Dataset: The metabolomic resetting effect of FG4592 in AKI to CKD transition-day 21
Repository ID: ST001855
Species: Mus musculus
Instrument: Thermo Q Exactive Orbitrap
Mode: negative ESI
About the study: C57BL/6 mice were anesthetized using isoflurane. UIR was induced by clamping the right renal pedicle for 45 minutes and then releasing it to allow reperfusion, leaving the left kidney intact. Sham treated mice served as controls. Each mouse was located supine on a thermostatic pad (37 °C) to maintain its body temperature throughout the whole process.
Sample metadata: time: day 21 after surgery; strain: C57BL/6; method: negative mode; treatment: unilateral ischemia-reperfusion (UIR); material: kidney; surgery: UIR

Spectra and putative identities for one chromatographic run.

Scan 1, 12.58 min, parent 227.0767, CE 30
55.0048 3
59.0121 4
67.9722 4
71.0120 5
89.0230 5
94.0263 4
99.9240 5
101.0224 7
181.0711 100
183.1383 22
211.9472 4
Tentative: Mannitol (C6H14O6, [M+HCOO]-), C(O)C(O)C(O)C(O)C(O)CO, or a close isomer. Belongs to Organic oxygen compounds / Organooxygen compounds.
Peak assignments: 59.0121 C2H3O2- loss of C5H12O6; 71.0120 C3H3O2- loss of C4H12O6; 89.0230 C3H5O3- loss of C4H10O5; 101.0224 C4H5O3- loss of C3H10O5; 181.0711 C6H13O6- loss of CH2O2

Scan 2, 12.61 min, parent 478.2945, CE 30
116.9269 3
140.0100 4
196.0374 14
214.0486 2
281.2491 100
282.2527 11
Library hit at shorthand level: LPE 18:1 | C23H46NO7P | [M-H]-. The chain is known only by its carbons and double bonds.
Peak assignments: 140.0100 C2H7NO4P-

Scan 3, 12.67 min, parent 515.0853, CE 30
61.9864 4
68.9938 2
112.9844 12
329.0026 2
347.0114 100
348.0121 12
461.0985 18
Unknown.

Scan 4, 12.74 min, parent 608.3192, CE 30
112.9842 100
No annotation.

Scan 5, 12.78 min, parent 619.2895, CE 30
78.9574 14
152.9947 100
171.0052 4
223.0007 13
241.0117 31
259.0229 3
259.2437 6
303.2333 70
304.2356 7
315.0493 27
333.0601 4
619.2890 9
Fragments are those of a lysophosphatidylinositol. Mass fits LPI 20:4, C29H49O12P, as [M-H]-.
Peak assignments: 78.9574 O3P-; 152.9947 C3H6O5P-; 171.0052 C3H8O6P-; 315.0493 C16H11O7-; 619.2890 precursor

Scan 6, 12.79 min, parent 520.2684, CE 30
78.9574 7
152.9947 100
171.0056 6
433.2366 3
Lipid LPS 18:2 (C24H44NO9P, [M-H]-), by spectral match.
Peak assignments: 78.9574 O3P-; 152.9947 C3H6O5P-; 171.0056 C3H8O6P-

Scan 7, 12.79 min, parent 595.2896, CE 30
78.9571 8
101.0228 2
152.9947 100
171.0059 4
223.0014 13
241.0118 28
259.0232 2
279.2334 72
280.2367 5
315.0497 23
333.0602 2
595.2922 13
LPI 18:2, C27H49O12P, [M-H]-; lysophosphatidylinositol by its class-specific fragments.
Peak assignments: 78.9571 O3P-; 152.9947 C3H6O5P-; 315.0497 C16H11O7-

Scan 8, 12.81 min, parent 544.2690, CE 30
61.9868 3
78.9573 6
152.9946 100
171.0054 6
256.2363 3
[M-H]- of LPS 20:4, C26H44NO9P. Estimated probability 0.94.
Peak assignments: 78.9573 O3P-; 152.9946 C3H6O5P-; 171.0054 C3H8O6P-

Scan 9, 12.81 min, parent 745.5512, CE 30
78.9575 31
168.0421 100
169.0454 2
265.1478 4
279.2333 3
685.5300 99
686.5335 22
SM 34:2;O2, C39H77N2O6P, [M+HCOO]-; sphingomyelin by its class-specific fragments. Only the total of carbons and double bonds is known.
Peak assignments: 78.9575 O3P-; 168.0421 C4H11NO4P-

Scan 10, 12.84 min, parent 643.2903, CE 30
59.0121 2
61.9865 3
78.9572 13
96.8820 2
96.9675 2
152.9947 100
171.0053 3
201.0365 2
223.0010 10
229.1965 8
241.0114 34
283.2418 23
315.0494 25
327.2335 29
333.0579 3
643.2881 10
[M-H]- of LPI 22:6, C31H49O12P; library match, given at the level the spectrum supports. Double-bond position and branching are not determined. Compound class: lysophosphatidylinositol.
Peak assignments: 78.9572 O3P-; 96.9675 H2O4P-; 152.9947 C3H6O5P-; 171.0053 C3H8O6P-; 283.2418 C21H31-; 315.0494 C16H11O7-; 643.2881 precursor

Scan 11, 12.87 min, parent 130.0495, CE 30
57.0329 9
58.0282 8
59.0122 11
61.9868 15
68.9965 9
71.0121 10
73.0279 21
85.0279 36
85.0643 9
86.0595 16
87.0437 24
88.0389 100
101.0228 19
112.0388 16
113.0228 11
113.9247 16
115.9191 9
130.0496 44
Composition C5H8NO3-; not identified further. Estimated probability 0.91.
Peak assignments: 57.0329 C3H5O- loss of C2H3NO2; 58.0282 C2H4NO- loss of C3H4O2; 59.0122 C2H3O2- loss of C3H5NO; 68.9965 C3HO2- loss of C2H7NO; 71.0121 C3H3O2- loss of C2H5NO; 73.0279 C3H5O2- loss of C2H3NO; 85.0279 C4H5O2- loss of CH3NO; 86.0595 C4H8NO- loss of CO2; 87.0437 C4H7O2- loss of HNCO; 88.0389 C3H6NO2- loss of C2H2O; 101.0228 C4H5O3- loss of CH3N; 112.0388 C5H6NO2- loss of H2O; 113.0228 C5H5O3- loss of NH3; 130.0496 precursor

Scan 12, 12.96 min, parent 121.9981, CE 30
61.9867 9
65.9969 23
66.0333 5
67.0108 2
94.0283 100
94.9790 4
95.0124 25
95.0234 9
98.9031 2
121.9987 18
Unknown.

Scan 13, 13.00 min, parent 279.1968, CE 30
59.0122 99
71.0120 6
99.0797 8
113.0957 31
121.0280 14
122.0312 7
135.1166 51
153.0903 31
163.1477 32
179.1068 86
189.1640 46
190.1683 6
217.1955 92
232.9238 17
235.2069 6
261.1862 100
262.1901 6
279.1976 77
FA 17:3;O, C17H28O3, [M-H]- (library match). Only the carbons, unsaturation and extra oxygens of the chain are known.
Peak assignments: 59.0122 C2H3O2-; 113.0957 C7H13O- loss of C10H14O2; 135.1166 C10H15- loss of C7H12O3; 163.1477 C12H19- loss of C5H8O3; 179.1068 C11H15O2- loss of C6H12O; 189.1640 C14H21- loss of C3H6O3; 217.1955 C16H25- loss of CH2O3

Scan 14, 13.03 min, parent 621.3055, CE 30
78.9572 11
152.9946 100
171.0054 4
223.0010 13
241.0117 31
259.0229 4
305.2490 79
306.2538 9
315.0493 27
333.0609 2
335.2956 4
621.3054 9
Composition C29H50O12P-; not identified further. Class: Glycerophospholipids. Estimated probability 1.00.
Peak assignments: 78.9572 O3P-; 152.9946 C3H6O5P-; 171.0054 C3H8O6P-; 259.0229 C13H7O6-; 315.0493 C16H11O7-; 621.3054 precursor

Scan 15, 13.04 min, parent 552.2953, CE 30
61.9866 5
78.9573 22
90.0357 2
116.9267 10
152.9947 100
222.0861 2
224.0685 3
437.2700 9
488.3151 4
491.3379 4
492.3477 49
Unknown.

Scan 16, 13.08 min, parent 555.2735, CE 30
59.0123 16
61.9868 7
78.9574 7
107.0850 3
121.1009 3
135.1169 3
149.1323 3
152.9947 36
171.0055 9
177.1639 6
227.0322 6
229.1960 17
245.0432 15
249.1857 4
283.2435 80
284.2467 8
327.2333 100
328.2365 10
[M-H]- of LPG 22:6, C28H45O9P (rule-based lipid annotation). The chain is known only by its carbons and double bonds.
Peak assignments: 59.0123 C2H3O2-; 78.9574 O3P-; 152.9947 C3H6O5P-; 171.0055 C3H8O6P-; 177.1639 C13H21-; 245.0432 C13H9O5-

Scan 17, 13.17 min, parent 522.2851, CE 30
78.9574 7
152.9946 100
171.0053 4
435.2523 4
[M-H]- of LPS 18:1, C24H46NO9P. Estimated probability 0.93.
Peak assignments: 78.9574 O3P-; 152.9946 C3H6O5P-; 171.0053 C3H8O6P-

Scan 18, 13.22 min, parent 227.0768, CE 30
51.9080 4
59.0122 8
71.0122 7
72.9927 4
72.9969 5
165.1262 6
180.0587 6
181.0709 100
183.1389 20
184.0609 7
Composition C7H15O8-; not identified further. Class: Organooxygen compounds. Estimated probability 0.98.
Peak assignments: 59.0122 C2H3O2- loss of C5H12O6; 71.0122 C3H3O2- loss of C4H12O6; 72.9927 C2HO3- loss of C5H14O5; 181.0709 C6H13O6- loss of CH2O2

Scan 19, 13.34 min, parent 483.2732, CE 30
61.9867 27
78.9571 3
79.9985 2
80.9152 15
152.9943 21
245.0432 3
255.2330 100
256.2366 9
Lipid: LPG 16:0 (C22H45O9P, [M-H]-). The spectrum gives chain length, not branching or attachment site.
Peak assignments: 152.9943 C3H6O5P-

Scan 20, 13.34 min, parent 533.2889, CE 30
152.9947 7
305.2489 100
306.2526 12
Lipid: LPG 20:3 (C26H47O9P, [M-H]-).
Peak assignments: 152.9947 C3H6O5P-
